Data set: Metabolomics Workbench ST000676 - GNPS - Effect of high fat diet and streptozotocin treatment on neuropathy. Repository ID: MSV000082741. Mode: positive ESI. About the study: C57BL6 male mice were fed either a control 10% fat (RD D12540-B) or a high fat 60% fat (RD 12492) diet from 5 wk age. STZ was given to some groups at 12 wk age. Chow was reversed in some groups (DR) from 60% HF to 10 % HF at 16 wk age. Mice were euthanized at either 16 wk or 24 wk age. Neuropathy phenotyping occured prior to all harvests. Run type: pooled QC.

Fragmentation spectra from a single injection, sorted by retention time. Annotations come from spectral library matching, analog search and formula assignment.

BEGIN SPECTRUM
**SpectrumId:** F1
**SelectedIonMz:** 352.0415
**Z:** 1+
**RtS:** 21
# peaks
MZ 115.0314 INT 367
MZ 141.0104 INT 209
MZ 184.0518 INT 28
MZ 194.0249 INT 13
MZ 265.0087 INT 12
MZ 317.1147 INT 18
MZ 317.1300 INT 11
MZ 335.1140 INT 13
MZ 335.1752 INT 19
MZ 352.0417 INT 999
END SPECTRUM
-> Level 2: Meloxicam | C14H13N3O4S2 | [M+H]+ | Cc1cnc(NC(=O)C2=C(O)c3ccccc3S(=O)(=O)N2C)s1 Could also be Cc1cnc(NC(=O)C2C(=O)c3ccccc3S(=O)(=O)N2C)s1.
Assigned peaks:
- 352.0417 = precursor
- 115.0314 = C4H7N2S+

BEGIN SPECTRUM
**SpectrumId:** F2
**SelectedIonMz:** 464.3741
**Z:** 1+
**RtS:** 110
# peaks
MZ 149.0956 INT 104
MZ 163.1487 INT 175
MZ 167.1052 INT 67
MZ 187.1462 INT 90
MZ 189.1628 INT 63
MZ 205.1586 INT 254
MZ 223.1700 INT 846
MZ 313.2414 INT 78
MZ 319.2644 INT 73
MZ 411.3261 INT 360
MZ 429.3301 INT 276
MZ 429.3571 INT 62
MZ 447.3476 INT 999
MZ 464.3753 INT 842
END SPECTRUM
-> Ion formula probably C28H50NO4+. (p = 0.81).
Assigned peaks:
- 464.3753 = precursor
- 447.3476 = C28H47O4+ (loss of NH3)
- 411.3261 = C28H43O2+ (loss of 2 H2O + NH3)
- 319.2644 = C21H35O2+ (loss of C7H15NO2)
- 223.1700 = C14H23O2+
- 205.1586 = C14H21O+
- 189.1628 = C14H21+
- 163.1487 = C12H19+
- 149.0956 = C10H13O+

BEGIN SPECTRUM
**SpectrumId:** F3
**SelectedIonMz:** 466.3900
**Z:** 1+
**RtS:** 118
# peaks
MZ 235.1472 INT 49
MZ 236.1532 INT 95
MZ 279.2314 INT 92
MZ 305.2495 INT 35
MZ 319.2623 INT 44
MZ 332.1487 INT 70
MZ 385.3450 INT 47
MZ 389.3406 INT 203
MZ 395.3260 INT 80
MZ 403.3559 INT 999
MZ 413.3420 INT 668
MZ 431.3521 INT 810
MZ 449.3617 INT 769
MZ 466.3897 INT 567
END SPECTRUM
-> Ion formula C28H52NO4+; adduct and structure open. (p = 1.00).
Assigned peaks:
- 466.3897 = precursor
- 449.3617 = C28H49O4+ (loss of NH3)
- 431.3521 = C28H47O3+ (loss of H2O + NH3)
- 413.3420 = C28H45O2+ (loss of 2 H2O + NH3)
- 403.3559 = C27H47O2+ (loss of CH5NO2)
- 389.3406 = C26H45O2+ (loss of C2H7NO2)
- 385.3450 = C27H45O+ (loss of CH7NO3)
- 319.2623 = C21H35O2+ (loss of C7H17NO2)
- 279.2314 = C18H31O2+ (loss of C10H21NO2)
- 235.1472 = C18H19+

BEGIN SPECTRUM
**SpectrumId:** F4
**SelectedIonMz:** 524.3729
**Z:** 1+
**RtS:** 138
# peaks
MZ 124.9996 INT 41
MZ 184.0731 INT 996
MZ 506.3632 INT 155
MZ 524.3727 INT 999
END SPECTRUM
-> Ion formula C26H55NO7P+; adduct and structure open. (p = 1.00).
Assigned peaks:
- 524.3727 = precursor
- 184.0731 = C5H15NO4P+
- 124.9996 = C2H6O4P+

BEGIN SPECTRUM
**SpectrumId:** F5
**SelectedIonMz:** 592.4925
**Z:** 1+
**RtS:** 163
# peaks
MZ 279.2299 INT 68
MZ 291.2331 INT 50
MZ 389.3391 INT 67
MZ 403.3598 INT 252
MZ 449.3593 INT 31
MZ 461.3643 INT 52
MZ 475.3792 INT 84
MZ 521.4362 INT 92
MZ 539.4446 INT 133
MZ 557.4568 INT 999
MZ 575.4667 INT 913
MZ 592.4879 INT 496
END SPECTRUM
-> C36H66NO5+; most likely C36H62O5 as [M+NH4]+. No structure assigned. (p = 0.92).
Assigned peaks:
- 592.4879 = precursor
- 575.4667 = C36H63O5+ (loss of NH3)
- 557.4568 = C36H61O4+ (loss of H2O + NH3)
- 539.4446 = C36H59O3+ (loss of 2 H2O + NH3)
- 521.4362 = C36H57O2+ (loss of H9NO3)
- 475.3792 = C30H51O4+ (loss of C6H15NO)
- 461.3643 = C29H49O4+ (loss of C7H17NO)
- 389.3391 = C26H45O2+
- 279.2299 = C18H31O2+

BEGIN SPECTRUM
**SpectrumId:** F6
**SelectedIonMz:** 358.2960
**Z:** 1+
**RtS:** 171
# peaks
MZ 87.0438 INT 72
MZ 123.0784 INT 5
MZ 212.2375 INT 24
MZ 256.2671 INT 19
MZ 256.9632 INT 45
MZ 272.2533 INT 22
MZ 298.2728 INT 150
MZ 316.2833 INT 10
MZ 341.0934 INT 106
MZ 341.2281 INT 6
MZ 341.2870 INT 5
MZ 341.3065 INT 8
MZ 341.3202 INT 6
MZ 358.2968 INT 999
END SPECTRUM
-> Ion formula C20H40NO4+; adduct and structure open. (p = 0.99).
Assigned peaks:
- 358.2968 = precursor
- 316.2833 = C18H38NO3+ (loss of C2H2O)
- 298.2728 = C18H36NO2+ (loss of C2H4O2)
- 212.2375 = C14H30N+ (loss of C6H10O4)
- 87.0438 = C4H7O2+

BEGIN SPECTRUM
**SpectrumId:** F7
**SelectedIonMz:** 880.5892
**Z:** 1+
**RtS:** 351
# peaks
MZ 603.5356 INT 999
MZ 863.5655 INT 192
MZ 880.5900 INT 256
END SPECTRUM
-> C45H87NO13P+; most likely C45H83O13P as [M+NH4]+. No structure assigned. (p = 0.99).
Assigned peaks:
- 880.5900 = precursor
- 863.5655 = C45H84O13P+ (loss of NH3)
- 603.5356 = C39H71O4+

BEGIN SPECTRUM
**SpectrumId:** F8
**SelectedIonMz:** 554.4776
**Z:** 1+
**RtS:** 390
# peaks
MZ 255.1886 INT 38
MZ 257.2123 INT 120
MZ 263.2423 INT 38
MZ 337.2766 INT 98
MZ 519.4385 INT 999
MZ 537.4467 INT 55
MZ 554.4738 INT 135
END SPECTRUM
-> C33H64NO5+; most likely C33H60O5 as [M+NH4]+. No structure assigned. Class: Glycerolipids. (p = 0.97).
Assigned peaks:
- 554.4738 = precursor
- 519.4385 = C33H59O4+ (loss of H2O + NH3)
- 257.2123 = C18H27N+•

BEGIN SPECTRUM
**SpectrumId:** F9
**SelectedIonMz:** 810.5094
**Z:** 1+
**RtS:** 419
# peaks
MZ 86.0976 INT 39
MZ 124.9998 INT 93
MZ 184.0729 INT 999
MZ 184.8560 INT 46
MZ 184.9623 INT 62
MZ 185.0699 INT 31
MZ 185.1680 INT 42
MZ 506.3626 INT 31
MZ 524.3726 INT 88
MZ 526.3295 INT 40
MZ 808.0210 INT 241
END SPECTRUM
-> Level 4: C47H73NO8P+.
Assigned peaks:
- 184.0729 = C5H15NO4P+
- 124.9998 = C2H6O4P+

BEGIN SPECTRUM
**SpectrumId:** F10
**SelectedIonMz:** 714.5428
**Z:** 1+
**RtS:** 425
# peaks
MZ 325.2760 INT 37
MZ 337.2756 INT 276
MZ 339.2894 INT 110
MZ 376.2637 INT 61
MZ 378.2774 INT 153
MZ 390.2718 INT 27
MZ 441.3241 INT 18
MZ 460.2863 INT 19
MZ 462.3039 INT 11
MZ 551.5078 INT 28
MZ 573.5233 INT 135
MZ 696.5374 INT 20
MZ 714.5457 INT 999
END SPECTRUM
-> C40H77NO7P+; most likely C40H76NO7P as [M+H]+. No structure assigned. (p = 0.97).
Assigned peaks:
- 714.5457 = precursor
- 573.5233 = C38H69O3+ (loss of C2H8NO4P)
- 551.5078 = C38H65NO+•
- 376.2637 = C26H34NO+
- 339.2894 = C21H39O3+
- 337.2756 = C24H35N+•
- 325.2760 = C23H35N+•

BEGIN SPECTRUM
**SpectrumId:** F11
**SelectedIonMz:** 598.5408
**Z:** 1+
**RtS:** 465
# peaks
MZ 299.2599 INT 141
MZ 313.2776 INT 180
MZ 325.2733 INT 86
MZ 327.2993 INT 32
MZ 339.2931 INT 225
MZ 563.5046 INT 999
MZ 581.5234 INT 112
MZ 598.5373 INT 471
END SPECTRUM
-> C36H72NO5+; most likely C36H68O5 as [M+NH4]+. No structure assigned. (p = 0.99).
Assigned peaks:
- 598.5373 = precursor
- 563.5046 = C36H67O4+ (loss of H2O + NH3)
- 325.2733 = C20H37O3+
- 313.2776 = C22H35N+•
- 299.2599 = C21H33N+•

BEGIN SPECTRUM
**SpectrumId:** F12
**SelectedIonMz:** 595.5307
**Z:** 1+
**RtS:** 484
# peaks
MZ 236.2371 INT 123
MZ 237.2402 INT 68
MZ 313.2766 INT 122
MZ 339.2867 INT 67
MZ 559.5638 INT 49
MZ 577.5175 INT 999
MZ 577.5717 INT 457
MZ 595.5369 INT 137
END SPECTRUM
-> Ion formula C37H71O5+; adduct and structure open. This ion alone may not settle the call. (p = 0.93).
Assigned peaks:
- 577.5175 = C37H69O4+ (loss of H2O)

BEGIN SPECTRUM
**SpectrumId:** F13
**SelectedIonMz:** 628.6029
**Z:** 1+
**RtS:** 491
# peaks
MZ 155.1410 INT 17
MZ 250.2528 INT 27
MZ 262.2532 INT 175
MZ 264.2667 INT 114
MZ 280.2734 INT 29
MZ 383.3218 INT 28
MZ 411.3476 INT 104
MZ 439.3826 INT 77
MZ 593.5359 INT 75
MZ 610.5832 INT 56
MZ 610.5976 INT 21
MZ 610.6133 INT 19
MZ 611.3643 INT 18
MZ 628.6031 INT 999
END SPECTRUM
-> Fragments are those of a ceramide. Mass fits Cer 42:3;O2, C42H79NO3, as [M+H-H2O]+.
Assigned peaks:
- 628.6031 = precursor
- 264.2667 = C18H34N+
- 262.2532 = C18H32N+
- 250.2528 = C17H32N+

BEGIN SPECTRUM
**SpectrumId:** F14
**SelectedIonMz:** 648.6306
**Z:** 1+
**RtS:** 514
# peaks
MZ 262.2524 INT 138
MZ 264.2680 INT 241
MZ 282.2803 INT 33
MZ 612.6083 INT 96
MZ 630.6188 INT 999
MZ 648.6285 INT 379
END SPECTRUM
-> C42H82NO3+; most likely C42H81NO3 as [M+H]+. No structure assigned. (p = 0.99).
Assigned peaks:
- 648.6285 = precursor
- 630.6188 = C42H80NO2+ (loss of H2O)
- 612.6083 = C42H78NO+ (loss of 2 H2O)
- 264.2680 = C18H34N+
- 262.2524 = C18H32N+

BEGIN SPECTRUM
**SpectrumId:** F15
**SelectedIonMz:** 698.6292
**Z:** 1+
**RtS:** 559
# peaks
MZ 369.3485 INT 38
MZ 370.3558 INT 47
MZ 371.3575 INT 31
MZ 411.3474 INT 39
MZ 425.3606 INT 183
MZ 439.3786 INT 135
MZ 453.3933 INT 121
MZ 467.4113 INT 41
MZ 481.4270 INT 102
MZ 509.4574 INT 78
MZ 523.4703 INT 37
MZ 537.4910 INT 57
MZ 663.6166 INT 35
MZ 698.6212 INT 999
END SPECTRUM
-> Level 3: TG 39:0 | C42H80O6 | [M+NH4]+.
Assigned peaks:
- 698.6212 = precursor
- 523.4703 = C33H63O4+ (loss of C9H21NO2)
- 509.4574 = C32H61O4+ (loss of C10H23NO2)
- 481.4270 = C30H57O4+
- 467.4113 = C29H55O4+
- 453.3933 = C28H53O4+
- 439.3786 = C27H51O4+
- 425.3606 = C26H49O4+
- 411.3474 = C25H47O4+

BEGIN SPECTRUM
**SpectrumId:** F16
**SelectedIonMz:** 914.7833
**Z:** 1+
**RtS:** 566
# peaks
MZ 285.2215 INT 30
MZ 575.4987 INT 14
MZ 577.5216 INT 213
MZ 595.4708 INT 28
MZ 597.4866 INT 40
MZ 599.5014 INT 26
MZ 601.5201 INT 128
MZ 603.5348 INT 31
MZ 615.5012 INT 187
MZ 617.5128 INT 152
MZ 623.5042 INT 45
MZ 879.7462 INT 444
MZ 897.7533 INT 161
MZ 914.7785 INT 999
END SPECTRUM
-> Ion formula C57H104NO7+; adduct and structure open. Class: Glycerolipids. (p = 0.99).
Assigned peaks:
- 914.7785 = precursor
- 897.7533 = C57H101O7+ (loss of NH3)
- 879.7462 = C57H99O6+ (loss of H2O + NH3)
- 617.5128 = C39H69O5+
- 603.5348 = C39H71O4+
- 601.5201 = C39H69O4+
- 599.5014 = C39H67O4+
- 597.4866 = C39H65O4+
- 577.5216 = C40H67NO+•
- 285.2215 = C20H29O+

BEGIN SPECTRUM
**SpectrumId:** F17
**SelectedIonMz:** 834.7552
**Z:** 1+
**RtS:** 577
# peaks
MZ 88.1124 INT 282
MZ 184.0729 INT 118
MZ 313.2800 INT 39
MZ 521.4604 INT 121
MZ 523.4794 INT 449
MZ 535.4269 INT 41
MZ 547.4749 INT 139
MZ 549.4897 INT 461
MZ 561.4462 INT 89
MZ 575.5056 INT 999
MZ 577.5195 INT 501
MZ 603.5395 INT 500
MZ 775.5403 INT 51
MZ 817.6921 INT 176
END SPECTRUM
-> Ion formula C52H100NO6+; adduct and structure open. Class: Glycerolipids. (p = 0.92).
Assigned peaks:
- 577.5195 = C37H69O4+
- 575.5056 = C37H67O4+
- 549.4897 = C35H65O4+
- 184.0729 = C9H12O4+•

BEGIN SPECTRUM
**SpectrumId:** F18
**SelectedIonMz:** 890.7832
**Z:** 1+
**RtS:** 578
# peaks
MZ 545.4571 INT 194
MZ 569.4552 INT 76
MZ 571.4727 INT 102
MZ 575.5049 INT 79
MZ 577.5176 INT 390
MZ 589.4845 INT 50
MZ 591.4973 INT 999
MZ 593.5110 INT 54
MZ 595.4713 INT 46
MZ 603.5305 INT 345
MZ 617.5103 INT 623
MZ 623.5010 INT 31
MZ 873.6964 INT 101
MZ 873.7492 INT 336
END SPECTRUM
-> C55H104NO7+; most likely C55H100O7 as [M+NH4]+. No structure assigned. (p = 0.96).
Assigned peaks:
- 873.7492 = C55H101O7+ (loss of NH3)
- 617.5103 = C39H69O5+
- 603.5305 = C39H71O4+
- 593.5110 = C37H69O5+
- 591.4973 = C37H67O5+
- 589.4845 = C37H65O5+
- 577.5176 = C37H69O4+
- 575.5049 = C37H67O4+
- 545.4571 = C35H61O4+

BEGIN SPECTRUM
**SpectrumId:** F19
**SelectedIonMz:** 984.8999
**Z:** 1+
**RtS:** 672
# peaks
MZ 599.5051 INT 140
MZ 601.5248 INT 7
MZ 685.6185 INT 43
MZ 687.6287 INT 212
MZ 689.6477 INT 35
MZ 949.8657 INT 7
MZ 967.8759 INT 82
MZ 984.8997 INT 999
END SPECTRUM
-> Ion formula C63H118NO6+; adduct and structure open. (p = 1.00).
Assigned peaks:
- 984.8997 = precursor
- 687.6287 = C45H83O4+
- 599.5051 = C39H67O4+
